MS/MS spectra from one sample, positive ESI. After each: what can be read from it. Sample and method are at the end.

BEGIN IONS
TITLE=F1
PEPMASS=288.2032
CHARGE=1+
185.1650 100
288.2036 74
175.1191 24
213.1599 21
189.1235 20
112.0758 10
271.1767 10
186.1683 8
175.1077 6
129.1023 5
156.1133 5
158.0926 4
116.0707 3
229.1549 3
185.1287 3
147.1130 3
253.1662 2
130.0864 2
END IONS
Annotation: Best ion formula, uncertain: C12H26N5O3+. Estimated probability 0.80. RT 38 s.
Fragment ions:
- m/z 112.0758 C6H10NO+
- m/z 156.1133 C7H14N3O+
- m/z 175.1077 C7H15N2O3+
- m/z 175.1191 C6H15N4O2+
- m/z 185.1650 C10H21N2O+
- m/z 189.1235 C8H17N2O3+ loss of C4H9N3
- m/z 213.1599 C11H21N2O2+ loss of CH5N3O
- m/z 271.1767 C12H23N4O3+ loss of NH3
- m/z 288.2036 C12H26N5O3+ (precursor)

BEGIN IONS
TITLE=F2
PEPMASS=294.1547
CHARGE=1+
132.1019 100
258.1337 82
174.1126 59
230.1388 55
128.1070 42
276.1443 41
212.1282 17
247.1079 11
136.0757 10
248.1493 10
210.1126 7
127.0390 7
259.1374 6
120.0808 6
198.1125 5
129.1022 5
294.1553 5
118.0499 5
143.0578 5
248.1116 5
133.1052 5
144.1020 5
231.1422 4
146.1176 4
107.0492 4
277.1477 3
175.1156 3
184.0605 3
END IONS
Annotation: Ion C12H24NO7+, likely [M+H]+ of C12H23NO7; structure open. Estimated probability 0.97. RT 37 s.
Fragment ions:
- m/z 118.0499 C4H8NO3+
- m/z 127.0390 C6H7O3+
- m/z 128.1070 C7H14NO+
- m/z 132.1019 C6H14NO2+
- m/z 136.0757 C8H10NO+
- m/z 144.1020 C7H14NO2+
- m/z 174.1126 C8H16NO3+
- m/z 198.1125 C10H16NO3+ loss of C2H8O4
- m/z 210.1126 C11H16NO3+ loss of CH8O4
- m/z 212.1282 C11H18NO3+ loss of CH6O4
- m/z 230.1388 C11H20NO4+ loss of CH2O2 + H2O
- m/z 248.1493 C11H22NO5+ loss of CH2O2
- m/z 258.1337 C12H20NO5+ loss of 2 H2O
- m/z 276.1443 C12H22NO6+ loss of H2O
- m/z 294.1553 C12H24NO7+ (precursor)

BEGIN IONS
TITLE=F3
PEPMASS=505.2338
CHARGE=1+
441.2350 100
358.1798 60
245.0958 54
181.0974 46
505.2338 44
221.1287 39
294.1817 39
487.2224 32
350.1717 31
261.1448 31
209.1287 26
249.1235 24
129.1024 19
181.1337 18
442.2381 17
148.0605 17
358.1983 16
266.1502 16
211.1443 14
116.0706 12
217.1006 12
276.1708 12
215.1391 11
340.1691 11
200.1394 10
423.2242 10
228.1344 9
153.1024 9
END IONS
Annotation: Ion C21H37N4O8S+, likely [M+H]+ of C21H36N4O8S; structure open. Class: Polypeptides. Estimated probability 0.95. RT 41 s.
Fragment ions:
- m/z 116.0706 C5H10NO2+
- m/z 148.0605 C5H10NO4+
- m/z 153.1024 C8H13N2O+
- m/z 181.0974 C9H13N2O2+
- m/z 181.1337 C10H17N2O+
- m/z 200.1394 C9H18N3O2+
- m/z 209.1287 C11H17N2O2+
- m/z 211.1443 C11H19N2O2+
- m/z 215.1391 C10H19N2O3+
- m/z 221.1287 C12H17N2O2+
- m/z 228.1344 C10H18N3O3+
- m/z 249.1235 C13H17N2O3+
- m/z 261.1448 C11H21N2O5+
- m/z 266.1502 C13H20N3O3+
- m/z 276.1708 C15H22N3O2+
- m/z 294.1817 C15H24N3O3+
- m/z 340.1691 C16H26N3O3S+
- m/z 350.1717 C17H24N3O5+
- m/z 358.1798 C16H28N3O4S+
- m/z 358.1983 C16H28N3O6+
- m/z 423.2242 C20H31N4O6+ loss of CH6O2S
- m/z 441.2350 C20H33N4O7+ loss of CH4OS
- m/z 487.2224 C21H35N4O7S+ loss of H2O
- m/z 505.2338 C21H37N4O8S+ (precursor)

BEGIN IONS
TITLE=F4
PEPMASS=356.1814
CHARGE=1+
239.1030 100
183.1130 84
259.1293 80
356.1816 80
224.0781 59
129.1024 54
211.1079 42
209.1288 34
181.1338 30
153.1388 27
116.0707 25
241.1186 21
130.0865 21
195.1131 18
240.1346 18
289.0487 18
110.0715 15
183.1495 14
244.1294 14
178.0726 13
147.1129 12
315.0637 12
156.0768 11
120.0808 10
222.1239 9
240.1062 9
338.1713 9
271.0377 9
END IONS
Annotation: Ion C16H26N3O6+, likely [M+H]+ of C16H25N3O6; structure open. Estimated probability 0.97. RT 41 s.
Fragment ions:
- m/z 110.0715 C5H8N3+
- m/z 116.0707 C5H10NO2+
- m/z 130.0865 C6H12NO2+
- m/z 147.1129 C6H15N2O2+
- m/z 153.1388 C9H17N2+
- m/z 156.0768 C6H10N3O2+
- m/z 181.1338 C10H17N2O+
- m/z 183.1130 C9H15N2O2+
- m/z 183.1495 C10H19N2O+
- m/z 195.1131 C10H15N2O2+
- m/z 209.1288 C11H17N2O2+
- m/z 211.1079 C10H15N2O3+
- m/z 222.1239 C11H16N3O2+
- m/z 239.1030 C11H15N2O4+
- m/z 240.1346 C11H18N3O3+
- m/z 241.1186 C11H17N2O4+
- m/z 244.1294 C10H18N3O4+
- m/z 259.1293 C11H19N2O5+ loss of C5H7NO
- m/z 338.1713 C16H24N3O5+ loss of H2O
- m/z 356.1816 C16H26N3O6+ (precursor)

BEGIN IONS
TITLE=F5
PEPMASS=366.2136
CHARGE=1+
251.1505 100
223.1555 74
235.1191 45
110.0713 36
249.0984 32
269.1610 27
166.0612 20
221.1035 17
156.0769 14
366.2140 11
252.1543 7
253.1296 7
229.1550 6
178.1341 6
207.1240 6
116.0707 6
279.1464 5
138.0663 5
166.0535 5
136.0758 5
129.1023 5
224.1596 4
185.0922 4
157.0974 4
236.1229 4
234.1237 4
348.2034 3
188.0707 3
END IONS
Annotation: Ion C17H28N5O4+, likely [M+H]+ of C17H27N5O4; structure open. Estimated probability 0.97. RT 36 s.
Fragment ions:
- m/z 110.0713 C5H8N3+
- m/z 116.0707 C5H10NO2+
- m/z 136.0758 C8H10NO+
- m/z 138.0663 C6H8N3O+
- m/z 156.0769 C6H10N3O2+
- m/z 166.0612 C7H8N3O2+
- m/z 178.1341 C10H16N3+
- m/z 185.0922 C8H13N2O3+
- m/z 207.1240 C10H15N4O+
- m/z 221.1035 C10H13N4O2+
- m/z 223.1555 C11H19N4O+
- m/z 229.1550 C11H21N2O3+
- m/z 235.1191 C11H15N4O2+
- m/z 249.0984 C11H13N4O3+
- m/z 251.1505 C12H19N4O2+
- m/z 253.1296 C11H17N4O3+
- m/z 269.1610 C12H21N4O3+ loss of C5H7NO
- m/z 279.1464 C13H19N4O3+ loss of C4H9NO
- m/z 366.2140 C17H28N5O4+ (precursor)

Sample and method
Sample origin: Mitsuaria sp. PDC51
Instrument: Q Exactive
Preparation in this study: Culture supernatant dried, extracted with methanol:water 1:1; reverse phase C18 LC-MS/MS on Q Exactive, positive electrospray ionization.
Strain: Mitsuaria sp. PDC51
Medium: R2A
Method: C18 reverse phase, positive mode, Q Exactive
Material: culture supernatant
Extract: methanol-water (1:1)
Title: Populus trees 153 microbial isolates
